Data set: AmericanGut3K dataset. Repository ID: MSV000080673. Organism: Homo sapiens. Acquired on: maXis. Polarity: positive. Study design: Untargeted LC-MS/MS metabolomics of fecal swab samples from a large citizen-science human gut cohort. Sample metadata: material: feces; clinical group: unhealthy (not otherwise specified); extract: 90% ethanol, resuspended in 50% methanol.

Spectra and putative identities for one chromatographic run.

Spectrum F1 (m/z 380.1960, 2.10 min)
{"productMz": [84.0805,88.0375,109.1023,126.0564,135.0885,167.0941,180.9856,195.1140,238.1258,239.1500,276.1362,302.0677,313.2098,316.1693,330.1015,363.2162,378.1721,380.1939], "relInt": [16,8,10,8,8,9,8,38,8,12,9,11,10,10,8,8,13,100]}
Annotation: No annotation.

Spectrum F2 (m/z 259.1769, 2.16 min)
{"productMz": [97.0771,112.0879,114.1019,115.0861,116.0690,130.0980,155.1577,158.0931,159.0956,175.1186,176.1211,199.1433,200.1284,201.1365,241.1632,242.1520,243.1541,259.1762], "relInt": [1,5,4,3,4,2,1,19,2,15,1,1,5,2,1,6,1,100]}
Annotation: Ion C11H23N4O3+, likely [M+H]+ of C11H22N4O3; structure open. Class: Carboxylic acids and derivatives.
Fragment ions: 259.1762 = C11H23N4O3+ (precursor); 200.1284 = C10H18NO3+ (loss of CH5N3); 199.1433 = C10H19N2O2+ (loss of CH4N2O); 175.1186 = C6H15N4O2+ (loss of C5H8O); 158.0931 = C6H12N3O2+; 130.0980 = C5H12N3O+; 115.0861 = C5H11N2O+; 114.1019 = C5H12N3+

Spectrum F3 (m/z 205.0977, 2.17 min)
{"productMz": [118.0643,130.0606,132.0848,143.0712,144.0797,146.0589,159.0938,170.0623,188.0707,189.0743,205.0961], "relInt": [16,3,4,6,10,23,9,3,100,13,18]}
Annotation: Putatively Tryptophan (C11H12N2O2, [M+H]+): NC(Cc1c[nH]c2ccccc12)C(=O)O The spectrum does not separate it from O=C(O)CNCc1c[nH]c2ccccc12.
Fragment ions: 205.0961 = C11H13N2O2+ (precursor); 188.0707 = C11H10NO2+ (loss of NH3); 118.0643 = C8H8N+ (loss of C3H5NO2)

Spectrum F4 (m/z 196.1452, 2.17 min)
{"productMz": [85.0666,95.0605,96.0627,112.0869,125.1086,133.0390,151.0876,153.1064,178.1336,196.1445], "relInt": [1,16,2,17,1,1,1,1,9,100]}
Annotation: Ion C10H18N3O+, likely [M+H]+ of C10H17N3O; structure open.
Fragment ions: 196.1445 = C10H18N3O+ (precursor); 178.1336 = C10H16N3+ (loss of H2O); 112.0869 = C5H10N3+ (loss of C5H8O); 95.0605 = C5H7N2+

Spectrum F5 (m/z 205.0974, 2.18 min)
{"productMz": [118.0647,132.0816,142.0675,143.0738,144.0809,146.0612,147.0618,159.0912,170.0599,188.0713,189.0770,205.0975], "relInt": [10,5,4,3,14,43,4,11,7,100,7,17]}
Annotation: [M+H]+, C11H12N2O2, NC(Cc1c[nH]c2ccccc12)C(=O)O, Tryptophan [level 2] The spectrum does not separate it from O=C(O)CNCc1c[nH]c2ccccc12.
Fragment ions: 205.0975 = C11H13N2O2+ (precursor); 188.0713 = C11H10NO2+ (loss of NH3); 170.0599 = C11H8NO+ (loss of H2O + NH3); 159.0912 = C10H11N2+ (loss of CH2O2); 144.0809 = C10H10N+ (loss of CH3NO2); 132.0816 = C9H10N+ (loss of C2H3NO2); 118.0647 = C8H8N+ (loss of C3H5NO2)

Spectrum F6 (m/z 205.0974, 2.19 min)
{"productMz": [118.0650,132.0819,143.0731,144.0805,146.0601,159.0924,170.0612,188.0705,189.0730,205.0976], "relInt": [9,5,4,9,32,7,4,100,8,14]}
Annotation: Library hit: Tryptophan; C11H12N2O2; [M+H]+; NC(Cc1c[nH]c2ccccc12)C(=O)O. The isomer O=C(O)CNCc1c[nH]c2ccccc12 fits about as well.
Fragment ions: 205.0976 = C11H13N2O2+ (precursor); 188.0705 = C11H10NO2+ (loss of NH3); 159.0924 = C10H11N2+ (loss of CH2O2); 146.0601 = C9H8NO+ (loss of C2H5NO); 144.0805 = C10H10N+ (loss of CH3NO2); 118.0650 = C8H8N+ (loss of C3H5NO2)

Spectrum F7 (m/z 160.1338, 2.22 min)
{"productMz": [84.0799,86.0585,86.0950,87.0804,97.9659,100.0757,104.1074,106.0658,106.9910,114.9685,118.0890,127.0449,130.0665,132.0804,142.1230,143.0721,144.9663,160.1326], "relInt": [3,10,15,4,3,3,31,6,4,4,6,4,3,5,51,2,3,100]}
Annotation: Composition C8H18NO2+; not identified further.
Fragment ions: 160.1326 = C8H18NO2+ (precursor); 142.1230 = C8H16NO+ (loss of H2O); 104.1074 = C5H14NO+ (loss of C3H4O); 100.0757 = C5H10NO+ (loss of C3H8O); 87.0804 = C5H11O+ (loss of C3H7NO); 84.0799 = C5H10N+ (loss of C3H8O2)

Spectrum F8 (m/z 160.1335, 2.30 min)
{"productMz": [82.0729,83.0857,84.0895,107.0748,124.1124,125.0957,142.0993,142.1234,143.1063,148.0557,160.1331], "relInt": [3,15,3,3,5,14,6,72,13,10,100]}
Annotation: Putatively Pregabalin (C8H17NO2, [M+H]+): CC(C)CC(CN)CC(=O)O.
Fragment ions: 160.1331 = C8H18NO2+ (precursor); 143.1063 = C8H15O2+ (loss of NH3); 142.1234 = C8H16NO+ (loss of H2O); 125.0957 = C8H13O+ (loss of H2O + NH3); 124.1124 = C8H14N+ (loss of 2 H2O); 83.0857 = C6H11+ (loss of C2H7NO2)

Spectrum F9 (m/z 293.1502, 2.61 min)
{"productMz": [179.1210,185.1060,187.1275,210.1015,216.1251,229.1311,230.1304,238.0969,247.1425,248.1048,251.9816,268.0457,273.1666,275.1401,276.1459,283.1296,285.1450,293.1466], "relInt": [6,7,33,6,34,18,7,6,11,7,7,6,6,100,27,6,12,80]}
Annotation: No annotation.

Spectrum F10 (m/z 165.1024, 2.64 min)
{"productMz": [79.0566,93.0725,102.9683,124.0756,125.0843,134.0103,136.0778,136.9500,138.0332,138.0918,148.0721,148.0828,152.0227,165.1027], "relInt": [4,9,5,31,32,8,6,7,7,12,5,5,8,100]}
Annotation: Composition C9H13N2O+; not identified further.
Fragment ions: 165.1027 = C9H13N2O+ (precursor); 138.0918 = C8H12NO+ (loss of HCN); 124.0756 = C7H10NO+ (loss of C2H3N)

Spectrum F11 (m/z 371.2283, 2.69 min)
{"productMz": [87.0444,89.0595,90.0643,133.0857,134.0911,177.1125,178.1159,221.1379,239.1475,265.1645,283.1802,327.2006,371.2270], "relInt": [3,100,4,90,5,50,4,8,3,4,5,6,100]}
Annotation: Composition C16H35O9+; not identified further.
Fragment ions: 371.2270 = C16H35O9+ (precursor); 327.2006 = C14H31O8+ (loss of C2H4O); 265.1645 = C12H25O6+; 221.1379 = C10H21O5+; 177.1125 = C8H17O4+; 133.0857 = C6H13O3+; 89.0595 = C4H9O2+

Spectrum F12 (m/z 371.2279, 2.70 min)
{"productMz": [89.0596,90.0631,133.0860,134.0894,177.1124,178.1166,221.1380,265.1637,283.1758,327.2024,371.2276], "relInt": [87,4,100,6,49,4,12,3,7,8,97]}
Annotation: Composition C16H35O9+; not identified further. Class: Organooxygen compounds.
Fragment ions: 371.2276 = C16H35O9+ (precursor); 327.2024 = C14H31O8+ (loss of C2H4O); 283.1758 = C12H27O7+ (loss of C4H8O2); 221.1380 = C10H21O5+; 177.1124 = C8H17O4+; 133.0860 = C6H13O3+; 89.0596 = C4H9O2+

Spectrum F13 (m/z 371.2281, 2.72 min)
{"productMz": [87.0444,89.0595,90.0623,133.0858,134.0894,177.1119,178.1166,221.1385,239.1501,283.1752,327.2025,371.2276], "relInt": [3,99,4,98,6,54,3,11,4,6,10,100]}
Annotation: Composition C16H35O9+; not identified further.
Fragment ions: 371.2276 = C16H35O9+ (precursor); 327.2025 = C14H31O8+ (loss of C2H4O); 283.1752 = C12H27O7+ (loss of C4H8O2); 221.1385 = C10H21O5+; 177.1119 = C8H17O4+; 133.0858 = C6H13O3+; 89.0595 = C4H9O2+

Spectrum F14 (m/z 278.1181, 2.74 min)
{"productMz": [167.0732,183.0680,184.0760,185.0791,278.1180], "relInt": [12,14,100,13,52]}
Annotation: Formula only (level 4): C18H15NO2, [M+H]+.
Fragment ions: 278.1180 = C18H16NO2+ (precursor); 184.0760 = C12H10NO+ (loss of C6H6O); 183.0680 = C12H9NO+•; 167.0732 = C12H9N+•

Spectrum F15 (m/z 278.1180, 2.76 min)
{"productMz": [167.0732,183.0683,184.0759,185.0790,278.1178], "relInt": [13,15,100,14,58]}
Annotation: Ion C18H16NO2+; neutral C18H15NO2, RDBE 12; structure open.
Fragment ions: 278.1178 = C18H16NO2+ (precursor); 184.0759 = C12H10NO+ (loss of C6H6O); 183.0683 = C12H9NO+•; 167.0732 = C12H9N+•

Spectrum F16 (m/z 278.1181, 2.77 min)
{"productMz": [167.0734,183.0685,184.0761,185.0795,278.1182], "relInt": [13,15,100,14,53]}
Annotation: C18H16NO2+ fits the precursor and fragments; [M+H]+ of C18H15NO2. Structure not assigned.
Fragment ions: 278.1182 = C18H16NO2+ (precursor); 184.0761 = C12H10NO+ (loss of C6H6O); 183.0685 = C12H9NO+•; 167.0734 = C12H9N+•

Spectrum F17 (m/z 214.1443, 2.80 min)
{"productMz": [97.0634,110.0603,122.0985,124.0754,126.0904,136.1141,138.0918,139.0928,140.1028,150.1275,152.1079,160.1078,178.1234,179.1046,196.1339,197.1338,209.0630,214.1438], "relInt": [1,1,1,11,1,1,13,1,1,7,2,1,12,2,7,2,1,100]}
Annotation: Ion C11H20NO3+, likely [M+H]+ of C11H19NO3; structure open.
Fragment ions: 214.1438 = C11H20NO3+ (precursor); 196.1339 = C11H18NO2+ (loss of H2O); 178.1234 = C11H16NO+ (loss of 2 H2O); 152.1079 = C9H14NO+ (loss of C2H6O2); 150.1275 = C10H16N+ (loss of CH2O2 + H2O); 138.0918 = C8H12NO+ (loss of C3H8O2); 126.0904 = C7H12NO+ (loss of C4H8O2); 124.0754 = C7H10NO+ (loss of C4H10O2); 110.0603 = C6H8NO+

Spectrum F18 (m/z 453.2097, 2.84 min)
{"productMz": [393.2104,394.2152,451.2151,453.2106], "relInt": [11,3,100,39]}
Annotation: No confident match or formula.

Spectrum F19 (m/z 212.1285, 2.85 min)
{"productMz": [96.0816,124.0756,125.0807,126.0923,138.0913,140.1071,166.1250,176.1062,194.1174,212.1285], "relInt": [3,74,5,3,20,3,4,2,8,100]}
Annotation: Composition C11H18NO3+; not identified further.
Fragment ions: 212.1285 = C11H18NO3+ (precursor); 194.1174 = C11H16NO2+ (loss of H2O); 140.1071 = C8H14NO+ (loss of C3H4O2); 138.0913 = C8H12NO+ (loss of C3H6O2); 124.0756 = C7H10NO+ (loss of C4H8O2)

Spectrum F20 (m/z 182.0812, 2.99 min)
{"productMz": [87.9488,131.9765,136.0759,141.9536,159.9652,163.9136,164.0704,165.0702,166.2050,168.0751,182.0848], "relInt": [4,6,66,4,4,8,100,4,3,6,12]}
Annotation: Ion C9H12NO3+, likely [M+H]+ of C9H11NO3; structure open.
Fragment ions: 164.0704 = C9H10NO2+ (loss of H2O); 136.0759 = C8H10NO+ (loss of CH2O2)
